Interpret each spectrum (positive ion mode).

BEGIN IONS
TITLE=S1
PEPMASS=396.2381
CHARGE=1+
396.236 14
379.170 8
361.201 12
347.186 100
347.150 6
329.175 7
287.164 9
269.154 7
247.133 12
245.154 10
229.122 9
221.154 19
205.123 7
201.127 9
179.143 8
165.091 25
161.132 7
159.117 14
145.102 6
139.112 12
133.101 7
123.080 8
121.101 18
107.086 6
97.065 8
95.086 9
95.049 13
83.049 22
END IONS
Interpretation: Likely formula C21H30O6 ([M+NH4]+, ion C21H34NO6+). tR 8.6 min.
Fragment ions: 396.236 C21H34NO6+ (precursor); 361.201 C21H29O5+ (H2O + NH3 lost); 347.186 C20H27O5+ (CH7NO lost); 329.175 C20H25O4+ (CH9NO2 lost); 287.164 C18H23O3+; 269.154 C18H21O2+; 247.133 C15H19O3+; 245.154 C16H21O2+; 221.154 C14H21O2+; 205.123 C13H17O2+; 201.127 C14H17O+; 179.143 C12H19O+; 165.091 C10H13O2+; 161.132 C12H17+; 159.117 C12H15+; 145.102 C11H13+; 139.112 C9H15O+; 133.101 C10H13+; 123.080 C8H11O+; 121.101 C9H13+; 107.086 C8H11+; 97.065 C6H9O+; 95.086 C7H11+; 95.049 C6H7O+; 83.049 C5H7O+

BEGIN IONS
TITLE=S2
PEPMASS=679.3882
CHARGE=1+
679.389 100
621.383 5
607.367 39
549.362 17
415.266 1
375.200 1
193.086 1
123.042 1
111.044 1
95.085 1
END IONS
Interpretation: No confident match or formula. tR 8.7 min.

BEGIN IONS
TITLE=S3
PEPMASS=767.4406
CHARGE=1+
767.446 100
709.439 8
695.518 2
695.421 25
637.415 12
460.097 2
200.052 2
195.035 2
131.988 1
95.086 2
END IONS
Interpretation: Unknown. tR 8.8 min.

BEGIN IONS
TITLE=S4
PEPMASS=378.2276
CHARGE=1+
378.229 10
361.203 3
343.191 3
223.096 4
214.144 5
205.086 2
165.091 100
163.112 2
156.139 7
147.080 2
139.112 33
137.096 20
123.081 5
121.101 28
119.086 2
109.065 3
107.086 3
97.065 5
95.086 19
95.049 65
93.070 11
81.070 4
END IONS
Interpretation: Composition C21H32NO5+; not identified further. tR 8.8 min.
Fragment ions: 378.229 C21H32NO5+ (precursor); 223.096 C12H15O4+; 214.144 C11H20NO3+; 165.091 C10H13O2+; 156.139 C9H18NO+; 139.112 C9H15O+; 137.096 C9H13O+; 123.081 C8H11O+; 121.101 C9H13+; 97.065 C6H9O+; 95.086 C7H11+; 95.049 C6H7O+; 93.070 C7H9+; 81.070 C6H9+

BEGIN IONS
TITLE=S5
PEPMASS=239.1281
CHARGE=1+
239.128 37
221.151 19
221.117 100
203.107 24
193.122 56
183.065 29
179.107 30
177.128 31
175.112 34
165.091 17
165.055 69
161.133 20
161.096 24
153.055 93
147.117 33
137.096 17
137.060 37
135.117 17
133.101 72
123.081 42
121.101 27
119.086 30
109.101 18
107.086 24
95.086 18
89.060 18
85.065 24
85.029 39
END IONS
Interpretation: Composition C13H19O4+; not identified further. tR 8.8 min.
Fragment ions: 239.128 C13H19O4+ (precursor); 221.117 C13H17O3+ (H2O lost); 203.107 C13H15O2+ (2 H2O lost); 193.122 C12H17O2+ (CH2O2 lost); 183.065 C9H11O4+ (C4H8 lost); 179.107 C11H15O2+ (C2H4O2 lost); 177.128 C12H17O+ (CH2O3 lost); 175.112 C12H15O+ (CH2O2 + H2O lost); 165.091 C10H13O2+ (C3H6O2 lost); 165.055 C9H9O3+ (C4H10O lost); 161.133 C12H17+ (CH2O4 lost); 161.096 C11H13O+ (C2H6O3 lost); 153.055 C8H9O3+ (C5H10O lost); 147.117 C11H15+ (C2H4O4 lost); 137.096 C9H13O+; 137.060 C8H9O2+; 135.117 C10H15+; 133.101 C10H13+; 123.081 C8H11O+; 121.101 C9H13+; 119.086 C9H11+; 109.101 C8H13+; 107.086 C8H11+; 95.086 C7H11+; 89.060 C4H9O2+; 85.065 C5H9O+; 85.029 C4H5O2+

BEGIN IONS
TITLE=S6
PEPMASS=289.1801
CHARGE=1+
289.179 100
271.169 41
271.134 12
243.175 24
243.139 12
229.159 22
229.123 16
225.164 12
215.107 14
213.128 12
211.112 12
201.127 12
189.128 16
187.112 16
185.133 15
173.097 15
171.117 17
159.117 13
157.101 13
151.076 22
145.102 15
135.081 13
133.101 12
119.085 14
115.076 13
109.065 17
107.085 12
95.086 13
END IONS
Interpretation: Composition C18H25O3+; not identified further. tR 8.9 min.
Fragment ions: 289.179 C18H25O3+ (precursor); 271.169 C18H23O2+ (H2O lost); 243.175 C17H23O+ (CH2O2 lost); 243.139 C16H19O2+ (C2H6O lost); 229.159 C16H21O+ (C2H4O2 lost); 229.123 C15H17O2+ (C3H8O lost); 225.164 C17H21+ (CH2O2 + H2O lost); 215.107 C14H15O2+ (C4H10O lost); 213.128 C15H17O+ (C3H8O2 lost); 211.112 C15H15O+ (C3H10O2 lost); 201.127 C14H17O+ (C4H8O2 lost); 189.128 C13H17O+; 187.112 C13H15O+; 185.133 C14H17+; 173.097 C12H13O+; 171.117 C13H15+; 159.117 C12H15+; 157.101 C12H13+; 151.076 C9H11O2+; 145.102 C11H13+; 135.081 C9H11O+; 133.101 C10H13+; 119.085 C9H11+; 115.076 C6H11O2+; 109.065 C7H9O+; 107.085 C8H11+; 95.086 C7H11+

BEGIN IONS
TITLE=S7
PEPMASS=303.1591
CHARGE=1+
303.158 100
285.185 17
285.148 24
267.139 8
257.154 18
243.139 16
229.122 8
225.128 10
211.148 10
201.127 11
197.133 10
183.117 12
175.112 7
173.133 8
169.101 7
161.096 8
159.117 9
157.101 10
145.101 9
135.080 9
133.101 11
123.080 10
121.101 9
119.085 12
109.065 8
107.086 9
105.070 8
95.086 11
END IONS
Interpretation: Composition C18H23O4+; not identified further. tR 9.0 min.
Fragment ions: 303.158 C18H23O4+ (precursor); 285.148 C18H21O3+ (H2O lost); 257.154 C17H21O2+ (CH2O2 lost); 243.139 C16H19O2+ (C2H4O2 lost); 229.122 C15H17O2+ (C3H6O2 lost); 225.128 C16H17O+ (C2H6O3 lost); 211.148 C16H19+ (C2H4O4 lost); 201.127 C14H17O+; 197.133 C15H17+; 183.117 C14H15+; 175.112 C12H15O+; 173.133 C13H17+; 169.101 C13H13+; 161.096 C11H13O+; 159.117 C12H15+; 157.101 C12H13+; 145.101 C11H13+; 135.080 C9H11O+; 133.101 C10H13+; 123.080 C8H11O+; 121.101 C9H13+; 119.085 C9H11+; 109.065 C7H9O+; 107.086 C8H11+; 105.070 C8H9+; 95.086 C7H11+

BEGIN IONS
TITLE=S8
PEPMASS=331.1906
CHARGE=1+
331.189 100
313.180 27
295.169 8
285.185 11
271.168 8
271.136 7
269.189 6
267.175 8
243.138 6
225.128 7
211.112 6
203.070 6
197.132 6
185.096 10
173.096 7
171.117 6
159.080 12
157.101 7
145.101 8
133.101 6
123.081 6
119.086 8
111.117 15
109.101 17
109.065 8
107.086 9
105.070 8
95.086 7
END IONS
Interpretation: Composition C20H27O4+; not identified further. tR 9.0 min.
Fragment ions: 331.189 C20H27O4+ (precursor); 313.180 C20H25O3+ (H2O lost); 295.169 C20H23O2+ (2 H2O lost); 285.185 C19H25O2+ (CH2O2 lost); 269.189 C19H25O+ (CH2O3 lost); 267.175 C19H23O+ (CH2O2 + H2O lost); 243.138 C16H19O2+ (C4H8O2 lost); 225.128 C16H17O+; 211.112 C15H15O+; 203.070 C12H11O3+; 185.096 C13H13O+; 173.096 C12H13O+; 171.117 C13H15+; 159.080 C11H11O+; 157.101 C12H13+; 145.101 C11H13+; 133.101 C10H13+; 123.081 C8H11O+; 119.086 C9H11+; 111.117 C8H15+; 109.101 C8H13+; 109.065 C7H9O+; 107.086 C8H11+; 105.070 C8H9+; 95.086 C7H11+

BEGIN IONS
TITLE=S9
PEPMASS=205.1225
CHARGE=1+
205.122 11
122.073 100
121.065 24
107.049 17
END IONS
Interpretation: Composition C13H17O2+; not identified further. tR 9.0 min.
Fragment ions: 205.122 C13H17O2+ (precursor); 122.073 C8H10O+•; 121.065 C8H9O+ (C5H8O lost); 107.049 C7H7O+ (C6H10O lost)

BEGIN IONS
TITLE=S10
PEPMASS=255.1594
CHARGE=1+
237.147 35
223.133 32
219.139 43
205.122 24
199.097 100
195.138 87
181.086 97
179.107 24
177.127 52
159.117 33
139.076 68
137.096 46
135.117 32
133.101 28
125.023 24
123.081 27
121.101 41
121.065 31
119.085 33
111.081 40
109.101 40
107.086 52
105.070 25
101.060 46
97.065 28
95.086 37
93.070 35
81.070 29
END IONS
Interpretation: Composition C14H23O4+; not identified further. tR 9.0 min.
Fragment ions: 223.133 C13H19O3+ (CH4O lost); 219.139 C14H19O2+ (2 H2O lost); 205.122 C13H17O2+ (CH6O2 lost); 199.097 C10H15O4+ (C4H8 lost); 195.138 C12H19O2+ (C2H4O2 lost); 181.086 C10H13O3+ (C4H10O lost); 179.107 C11H15O2+ (C3H8O2 lost); 177.127 C12H17O+ (C2H6O3 lost); 159.117 C12H15+ (C2H8O4 lost); 139.076 C8H11O2+; 137.096 C9H13O+; 135.117 C10H15+; 133.101 C10H13+; 125.023 C6H5O3+; 123.081 C8H11O+; 121.101 C9H13+; 121.065 C8H9O+; 119.085 C9H11+; 111.081 C7H11O+; 109.101 C8H13+; 107.086 C8H11+; 105.070 C8H9+; 101.060 C5H9O2+; 97.065 C6H9O+; 95.086 C7H11+; 93.070 C7H9+; 81.070 C6H9+

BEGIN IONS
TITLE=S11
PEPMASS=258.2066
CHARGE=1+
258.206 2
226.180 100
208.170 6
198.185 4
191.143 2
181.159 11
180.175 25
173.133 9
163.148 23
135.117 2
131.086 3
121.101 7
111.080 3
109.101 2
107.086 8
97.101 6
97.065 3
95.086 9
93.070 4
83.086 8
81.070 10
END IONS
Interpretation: Likely formula C14H27NO3 ([M+H]+, ion C14H28NO3+). tR 9.1 min.
Structure candidates for C14H27NO3 [M+H]+, most likely first: COC(=O)CCCCCCCCCCCC(N)=O (in silico): 9%; 14-amino-14-oxotetradecanoic acid, NC(=O)CCCCCCCCCCCCC(=O)O (in silico): 3%; other: 88%
Fragment ions: 258.206 C14H28NO3+ (precursor); 226.180 C13H24NO2+ (CH4O lost); 208.170 C13H22NO+ (CH6O2 lost); 198.185 C12H24NO+ (C2H4O2 lost); 181.159 C12H21O+ (C2H7NO2 lost); 180.175 C12H22N+ (C2H6O3 lost); 173.133 C13H17+ (CH11NO3 lost); 163.148 C12H19+ (C2H9NO3 lost); 121.101 C9H13+; 107.086 C8H11+; 97.101 C7H13+; 95.086 C7H11+; 93.070 C7H9+; 83.086 C6H11+; 81.070 C6H9+

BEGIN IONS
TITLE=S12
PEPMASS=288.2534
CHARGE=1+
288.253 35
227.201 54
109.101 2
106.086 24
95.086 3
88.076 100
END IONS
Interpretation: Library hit: Lauryl diethanolamide; C16H33NO3; [M+H]+; CCCCCCCCCCCC(=O)N(CCO)CCO. Chain isomers are possible. tR 9.2 min.
Fragment ions: 288.253 C16H34NO3+ (precursor); 227.201 C14H27O2+ (C2H7NO lost); 109.101 C8H13+; 106.086 C4H12NO2+; 95.086 C7H11+; 88.076 C4H10NO+

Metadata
Source given for the study: environmental samples
Instrument: Q Exactive
Preparation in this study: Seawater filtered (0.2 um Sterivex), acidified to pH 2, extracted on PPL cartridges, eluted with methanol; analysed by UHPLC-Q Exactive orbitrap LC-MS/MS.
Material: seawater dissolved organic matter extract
Setting: dark incubation experiment
Extract: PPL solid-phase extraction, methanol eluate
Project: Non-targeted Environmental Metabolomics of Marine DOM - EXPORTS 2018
